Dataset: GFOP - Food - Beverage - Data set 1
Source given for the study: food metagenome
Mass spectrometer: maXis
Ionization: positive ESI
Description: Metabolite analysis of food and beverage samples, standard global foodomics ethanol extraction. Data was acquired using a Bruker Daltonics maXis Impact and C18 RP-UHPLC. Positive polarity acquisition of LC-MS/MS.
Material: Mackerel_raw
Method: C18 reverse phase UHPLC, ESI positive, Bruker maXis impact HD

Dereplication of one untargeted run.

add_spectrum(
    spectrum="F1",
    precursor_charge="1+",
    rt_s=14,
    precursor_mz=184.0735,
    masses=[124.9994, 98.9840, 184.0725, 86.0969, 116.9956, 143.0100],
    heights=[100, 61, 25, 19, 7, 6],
    ann=["C2H6O4P+ loss of C3H9N", "H4O4P+ loss of C5H11N", "", "C5H12N+ loss of H3PO4", "", ""]
)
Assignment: Neutral formula C5H14NO4P ([M+H]+); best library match Phosphocholine, SMILES O=P([O-])(O)OCC[N+](C)(C)C.

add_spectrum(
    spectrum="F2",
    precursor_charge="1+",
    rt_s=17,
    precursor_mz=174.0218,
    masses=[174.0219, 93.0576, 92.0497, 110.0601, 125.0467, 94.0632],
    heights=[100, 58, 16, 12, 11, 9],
    ann=["precursor", "C6H7N+•", "C6H6N+ loss of H2O3S", "C6H8NO+ loss of O2S", "C6H7NO2+•", ""]
)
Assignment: The ion is C6H8NO3S+. Estimated probability 0.99.

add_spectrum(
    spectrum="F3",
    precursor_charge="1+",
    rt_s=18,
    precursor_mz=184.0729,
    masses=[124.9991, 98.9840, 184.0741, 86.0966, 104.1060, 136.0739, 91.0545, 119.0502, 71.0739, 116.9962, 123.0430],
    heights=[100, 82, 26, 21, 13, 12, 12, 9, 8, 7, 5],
    ann=["C2H6O4P+ loss of C3H9N", "H4O4P+ loss of C5H11N", "", "C5H12N+ loss of H3PO4", "C5H14NO+ loss of HPO3", "", "", "", "", "", ""]
)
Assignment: C5H15NO4P, [M]+: Phosphocholine or an isomer (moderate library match). C[N+](C)(C)CCOP(=O)(O)O. (Organic nitrogen compounds > Organonitrogen compounds)

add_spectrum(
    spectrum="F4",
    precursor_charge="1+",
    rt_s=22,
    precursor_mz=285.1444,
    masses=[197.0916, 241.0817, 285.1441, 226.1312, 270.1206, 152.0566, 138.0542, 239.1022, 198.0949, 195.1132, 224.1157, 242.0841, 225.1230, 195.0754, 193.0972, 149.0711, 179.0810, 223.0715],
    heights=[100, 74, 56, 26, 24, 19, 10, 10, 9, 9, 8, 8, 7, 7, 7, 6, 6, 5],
    ann=["C9H13N2O3+ loss of C4H8O2", "C10H13N2O5+ loss of C3H8", "precursor", "C11H18N2O3+•", "C12H18N2O5+•", "", "C7H8NO2+", "C11H15N2O4+ loss of C2H6O", "", "C10H15N2O2+ loss of C3H6O3", "", "", "", "", "", "", "C9H11N2O2+", ""]
)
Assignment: Tentative: Palythene (C13H20N2O5, [M+H]+), CC=CNC1=C(OC)C(=NCC(=O)O)CC(O)(CO)C1, or a close isomer. Could also be CCC=NC1=C(OC)C(=NCC(=O)O)CC(O)(CO)C1. Compound class: Organic acids and derivatives / Carboxylic acids and derivatives.

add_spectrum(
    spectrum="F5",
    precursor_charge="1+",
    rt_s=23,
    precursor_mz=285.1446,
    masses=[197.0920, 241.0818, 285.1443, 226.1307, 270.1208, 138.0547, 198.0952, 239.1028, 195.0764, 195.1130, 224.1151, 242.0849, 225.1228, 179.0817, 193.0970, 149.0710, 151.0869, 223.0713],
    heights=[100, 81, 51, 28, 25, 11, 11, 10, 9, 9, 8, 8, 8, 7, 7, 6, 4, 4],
    ann=["C9H13N2O3+ loss of C4H8O2", "C10H13N2O5+ loss of C3H8", "precursor", "C11H18N2O3+•", "C12H18N2O5+•", "C7H8NO2+", "", "C11H15N2O4+ loss of C2H6O", "", "C10H15N2O2+ loss of C3H6O3", "", "", "", "C9H11N2O2+", "", "", "", ""]
)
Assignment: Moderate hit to Palythene, N(CC(=O)O)=C1CC(O)(CO)CC(NC=CC)=C1OC; C13H20N2O5 as [M+H]+. The formula is firmer than the structure. Alternative with the same formula: CCC=NC1=C(OC)C(=NCC(=O)O)CC(O)(CO)C1.

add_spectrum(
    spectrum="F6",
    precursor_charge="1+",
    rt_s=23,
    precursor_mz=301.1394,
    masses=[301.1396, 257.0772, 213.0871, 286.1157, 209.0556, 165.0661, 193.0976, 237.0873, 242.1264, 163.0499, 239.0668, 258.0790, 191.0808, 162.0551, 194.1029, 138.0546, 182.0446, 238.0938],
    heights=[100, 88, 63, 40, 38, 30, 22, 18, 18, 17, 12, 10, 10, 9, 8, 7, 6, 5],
    ann=["precursor", "C10H13N2O6+ loss of C3H8", "C9H13N2O4+ loss of C4H8O2", "C12H18N2O6+•", "", "C8H9N2O2+", "C10H13N2O2+", "C11H13N2O4+ loss of C2H8O2", "C11H18N2O4+•", "C8H7N2O2+", "C10H11N2O5+ loss of C3H10O", "", "C10H11N2O2+", "C9H8NO2+", "", "C7H8NO2+", "C8H8NO4+", ""]
)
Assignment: Ion C13H21N2O6+, likely [M+H]+ of C13H20N2O6; structure open. Likely class: Carboxylic acids and derivatives. Estimated probability 0.94.

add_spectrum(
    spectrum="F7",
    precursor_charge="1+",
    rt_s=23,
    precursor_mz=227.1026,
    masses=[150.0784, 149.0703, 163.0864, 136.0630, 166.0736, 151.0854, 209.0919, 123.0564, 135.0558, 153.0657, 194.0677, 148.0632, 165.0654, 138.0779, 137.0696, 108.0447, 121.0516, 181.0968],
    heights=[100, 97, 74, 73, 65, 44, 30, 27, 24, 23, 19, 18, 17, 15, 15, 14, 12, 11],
    ann=["C8H10N2O+•", "C8H9N2O+ loss of C2H6O3", "C9H11N2O+ loss of CH2O2 + H2O", "C7H8N2O+•", "C8H10N2O2+•", "", "C10H13N2O3+ loss of H2O", "", "C7H7N2O+ loss of C3H8O3", "C7H9N2O2+ loss of C3H6O2", "C9H10N2O3+•", "C8H8N2O+•", "C8H9N2O2+ loss of C2H6O2", "C7H10N2O+•", "", "C6H6NO+", "C7H7NO+•", "C9H13N2O2+ loss of CH2O2"]
)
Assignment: Ion C10H15N2O4+, likely [M+H]+ of C10H14N2O4; structure open. Estimated probability 1.00.

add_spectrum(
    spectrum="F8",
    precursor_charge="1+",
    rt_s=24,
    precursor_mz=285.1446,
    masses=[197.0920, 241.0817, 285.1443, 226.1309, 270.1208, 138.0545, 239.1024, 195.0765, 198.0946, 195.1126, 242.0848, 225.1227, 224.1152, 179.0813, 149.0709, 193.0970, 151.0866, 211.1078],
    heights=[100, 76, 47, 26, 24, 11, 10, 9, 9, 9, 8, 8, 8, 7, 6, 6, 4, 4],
    ann=["C9H13N2O3+ loss of C4H8O2", "C10H13N2O5+ loss of C3H8", "precursor", "C11H18N2O3+•", "C12H18N2O5+•", "C7H8NO2+", "C11H15N2O4+ loss of C2H6O", "", "", "C10H15N2O2+ loss of C3H6O3", "", "", "", "C9H11N2O2+", "", "", "", ""]
)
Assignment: C13H20N2O5, [M+H]+: Palythene or an isomer (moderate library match). CC=CNC1=C(OC)C(=NCC(=O)O)CC(O)(CO)C1 The spectrum does not separate it from CCC=NC1=C(OC)C(=NCC(=O)O)CC(O)(CO)C1. Belongs to Carboxylic acids and derivatives.

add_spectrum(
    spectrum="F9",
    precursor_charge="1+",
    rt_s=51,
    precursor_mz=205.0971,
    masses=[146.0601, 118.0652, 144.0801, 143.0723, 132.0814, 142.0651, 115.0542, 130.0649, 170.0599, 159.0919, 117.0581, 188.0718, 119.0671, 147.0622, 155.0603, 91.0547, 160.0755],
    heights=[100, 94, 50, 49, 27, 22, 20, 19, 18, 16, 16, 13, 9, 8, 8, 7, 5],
    ann=["C9H8NO+ loss of C2H5NO", "C8H8N+ loss of C3H5NO2", "C10H10N+ loss of CH3NO2", "C10H9N+•", "C9H10N+ loss of C2H3NO2", "C10H8N+ loss of CH5NO2", "C9H7+ loss of C2H6N2O2", "C9H8N+ indolylmethyl (quinolinium)", "C11H8NO+ loss of H2O + NH3", "C10H11N2+ tryptophan immonium", "C8H7N+•", "", "", "", "", "C7H7+", ""]
)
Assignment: C11H12N2O2, seen as [M+H]+. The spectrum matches Tryptophan, NC(Cc1c[nH]c2ccccc12)C(=O)O (MSI level 2).

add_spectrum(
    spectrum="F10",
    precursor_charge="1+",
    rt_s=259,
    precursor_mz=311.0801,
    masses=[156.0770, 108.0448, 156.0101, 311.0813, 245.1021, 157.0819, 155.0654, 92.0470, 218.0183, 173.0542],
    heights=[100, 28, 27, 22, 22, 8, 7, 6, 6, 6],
    ann=["C6H10N3O2+", "C6H6NO+", "C4H4N4OS+•", "precursor", "C12H13N4O2+ loss of H2O2S", "", "", "", "", ""]
)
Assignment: [M+H]+ of Sulfadimethoxine (C12H14N4O4S); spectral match. COc1cc(NS(=O)(=O)c2ccc(N)cc2)nc(OC)n1. Belongs to Benzenoids / Benzene and substituted derivatives.

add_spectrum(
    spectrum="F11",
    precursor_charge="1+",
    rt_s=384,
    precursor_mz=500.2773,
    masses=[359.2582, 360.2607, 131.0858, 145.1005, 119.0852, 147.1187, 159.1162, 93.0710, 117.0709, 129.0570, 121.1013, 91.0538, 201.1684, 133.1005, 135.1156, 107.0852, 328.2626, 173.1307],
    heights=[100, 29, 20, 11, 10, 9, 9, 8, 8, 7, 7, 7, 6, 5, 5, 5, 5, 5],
    ann=["C23H35O3+", "", "C10H11+", "C11H13+", "C9H11+", "", "C12H15+", "", "", "", "C9H13+", "C7H7+", "", "C10H13+", "", "C8H11+", "C22H34NO+", ""]
)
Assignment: Lipid: LPE 20:5 (C25H42NO7P, [M+H]+).

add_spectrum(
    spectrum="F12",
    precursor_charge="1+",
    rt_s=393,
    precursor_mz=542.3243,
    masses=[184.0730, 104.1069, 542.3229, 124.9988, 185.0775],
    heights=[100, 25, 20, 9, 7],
    ann=["", "C5H14NO+", "precursor", "C2H6O4P+", ""]
)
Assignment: [M+H]+ of LPC 20:5, C28H48NO7P (rule-based lipid annotation). Double-bond position and branching are not determined.

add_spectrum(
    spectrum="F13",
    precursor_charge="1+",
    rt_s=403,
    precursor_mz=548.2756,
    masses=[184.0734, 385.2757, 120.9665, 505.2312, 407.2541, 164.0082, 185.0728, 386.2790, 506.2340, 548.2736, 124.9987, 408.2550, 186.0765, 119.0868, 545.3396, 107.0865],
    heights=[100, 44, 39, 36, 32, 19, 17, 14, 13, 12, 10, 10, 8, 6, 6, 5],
    ann=["", "", "", "C25H39NaO7P+ loss of C2H5N", "", "C2H8NNaO4P+", "", "", "", "precursor", "", "", "", "", "", ""]
)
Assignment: The ion is C27H44NNaO7P+. Likely class: Glycerophospholipids. Estimated probability 0.97.

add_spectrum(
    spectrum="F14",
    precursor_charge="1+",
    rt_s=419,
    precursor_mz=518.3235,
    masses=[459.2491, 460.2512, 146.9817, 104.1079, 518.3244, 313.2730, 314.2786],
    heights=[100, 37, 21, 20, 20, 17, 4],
    ann=["C21H41NaO7P+ loss of C3H9N", "", "C2H5NaO4P+", "", "precursor", "C19H37O3+", ""]
)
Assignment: [M+Na]+ of LPC 16:0, C24H50NO7P. Estimated probability 0.96.

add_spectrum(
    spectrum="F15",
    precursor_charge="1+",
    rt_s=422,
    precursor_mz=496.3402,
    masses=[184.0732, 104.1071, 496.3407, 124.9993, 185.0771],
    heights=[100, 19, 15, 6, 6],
    ann=["", "C5H14NO+", "precursor", "C2H6O4P+", ""]
)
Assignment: [M+H]+ of LPC 16:0, C24H50NO7P (rule-based lipid annotation).

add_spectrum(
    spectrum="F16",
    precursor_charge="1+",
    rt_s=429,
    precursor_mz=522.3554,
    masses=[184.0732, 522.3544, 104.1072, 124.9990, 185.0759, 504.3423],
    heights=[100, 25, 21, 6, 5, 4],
    ann=["", "precursor", "C5H14NO+", "C2H6O4P+", "", "C26H51NO6P+ loss of H2O"]
)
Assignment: LPC 18:1, C26H52NO7P, [M+H]+; lysophosphatidylcholine by its class-specific fragments.

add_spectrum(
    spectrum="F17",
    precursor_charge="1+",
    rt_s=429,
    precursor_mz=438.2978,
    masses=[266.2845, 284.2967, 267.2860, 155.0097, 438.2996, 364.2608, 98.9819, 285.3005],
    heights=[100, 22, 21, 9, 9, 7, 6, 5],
    ann=["C18H36N+", "", "", "C3H8O5P+", "precursor", "C18H39NO4P+ loss of C3H6O2", "", ""]
)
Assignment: Ion C21H45NO6P+, likely [M+H]+ of C21H44NO6P; structure open. Likely class: Glycerophospholipids. Estimated probability 0.98.

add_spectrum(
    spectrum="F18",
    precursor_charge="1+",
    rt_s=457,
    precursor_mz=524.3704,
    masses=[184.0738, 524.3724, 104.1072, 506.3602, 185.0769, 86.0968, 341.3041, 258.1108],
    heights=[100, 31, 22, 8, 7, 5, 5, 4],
    ann=["", "precursor", "C5H14NO+", "C26H53NO6P+ loss of H2O", "", "C5H12N+", "C21H41O3+", "C8H21NO6P+"]
)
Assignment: LPC 18:0, C26H54NO7P, [M+H]+; lysophosphatidylcholine by its class-specific fragments.

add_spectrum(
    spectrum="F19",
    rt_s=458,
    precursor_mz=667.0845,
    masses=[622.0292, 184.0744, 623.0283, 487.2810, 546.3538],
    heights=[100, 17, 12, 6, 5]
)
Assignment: Not annotated.

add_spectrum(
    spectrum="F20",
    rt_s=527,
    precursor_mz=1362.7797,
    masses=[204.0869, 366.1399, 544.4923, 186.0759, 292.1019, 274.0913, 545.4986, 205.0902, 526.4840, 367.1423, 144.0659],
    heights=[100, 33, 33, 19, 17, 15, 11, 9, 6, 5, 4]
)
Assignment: Not annotated.

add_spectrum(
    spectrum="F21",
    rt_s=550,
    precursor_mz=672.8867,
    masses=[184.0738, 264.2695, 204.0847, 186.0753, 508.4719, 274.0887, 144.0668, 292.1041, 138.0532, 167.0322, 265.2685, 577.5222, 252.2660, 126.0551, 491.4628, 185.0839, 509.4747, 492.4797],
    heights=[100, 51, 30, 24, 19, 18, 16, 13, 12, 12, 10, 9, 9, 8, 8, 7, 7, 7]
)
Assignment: No confident match or formula.

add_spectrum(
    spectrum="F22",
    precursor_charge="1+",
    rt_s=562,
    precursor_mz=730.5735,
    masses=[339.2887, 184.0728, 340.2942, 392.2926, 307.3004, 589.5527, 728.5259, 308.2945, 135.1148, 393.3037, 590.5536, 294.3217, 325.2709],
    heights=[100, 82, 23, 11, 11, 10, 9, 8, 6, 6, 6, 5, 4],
    ann=["C21H39O3+", "", "", "", "C21H39O+", "C39H73O3+", "", "C20H38NO+", "", "", "", "", ""]
)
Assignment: The ion is C41H81NO7P+. Likely class: Glycerophospholipids. Estimated probability 0.99.

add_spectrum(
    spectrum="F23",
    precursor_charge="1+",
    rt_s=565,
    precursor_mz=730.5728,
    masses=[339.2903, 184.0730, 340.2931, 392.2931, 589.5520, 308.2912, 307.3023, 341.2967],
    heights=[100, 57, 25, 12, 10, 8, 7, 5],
    ann=["C21H39O3+", "", "", "", "C39H73O3+", "", "", ""]
)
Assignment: The ion is C41H81NO7P+. Estimated probability 0.99.

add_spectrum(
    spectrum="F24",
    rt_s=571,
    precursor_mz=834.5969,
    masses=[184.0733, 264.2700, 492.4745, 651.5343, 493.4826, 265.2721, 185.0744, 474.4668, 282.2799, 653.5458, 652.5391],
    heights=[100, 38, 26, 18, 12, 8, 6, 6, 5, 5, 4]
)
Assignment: No confident match or formula.

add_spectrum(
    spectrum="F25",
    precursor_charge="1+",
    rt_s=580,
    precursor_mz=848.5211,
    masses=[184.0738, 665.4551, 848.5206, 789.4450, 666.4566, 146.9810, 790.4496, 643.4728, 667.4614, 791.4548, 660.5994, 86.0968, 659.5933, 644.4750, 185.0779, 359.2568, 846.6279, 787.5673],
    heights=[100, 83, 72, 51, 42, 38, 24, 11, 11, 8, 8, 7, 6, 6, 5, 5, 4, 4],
    ann=["", "", "precursor", "C45H67NaO8P+ loss of C3H9N", "", "C2H5NaO4P+", "", "C43H63O4+", "", "", "", "C5H12N+", "", "", "", "", "", ""]
)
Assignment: The ion is C48H76NNaO8P+. Estimated probability 0.97.

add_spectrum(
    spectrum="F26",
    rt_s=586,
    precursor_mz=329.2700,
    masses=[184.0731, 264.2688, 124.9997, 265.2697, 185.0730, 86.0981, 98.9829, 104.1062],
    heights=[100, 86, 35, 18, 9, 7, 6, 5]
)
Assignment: Unassigned.

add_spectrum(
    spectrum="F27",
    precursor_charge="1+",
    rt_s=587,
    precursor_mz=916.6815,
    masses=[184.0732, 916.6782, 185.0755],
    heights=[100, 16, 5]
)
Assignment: [M+H]+ of PC 46:7, C54H94NO8P. Estimated probability 1.00.

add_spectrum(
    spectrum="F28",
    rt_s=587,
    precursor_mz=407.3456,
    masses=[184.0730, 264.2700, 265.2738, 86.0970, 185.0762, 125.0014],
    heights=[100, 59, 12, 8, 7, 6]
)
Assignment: No confident match or formula.

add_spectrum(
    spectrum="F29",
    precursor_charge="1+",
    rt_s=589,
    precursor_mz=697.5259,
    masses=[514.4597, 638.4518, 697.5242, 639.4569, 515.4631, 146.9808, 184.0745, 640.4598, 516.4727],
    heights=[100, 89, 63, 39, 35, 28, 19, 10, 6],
    ann=["", "C34H66NNaO6P+ loss of C3H9N", "precursor", "", "", "", "", "", "C32H63NNaO2+"]
)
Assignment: [M+Na]+ of SM 32:1;O2, C37H75N2O6P. Estimated probability 0.95.
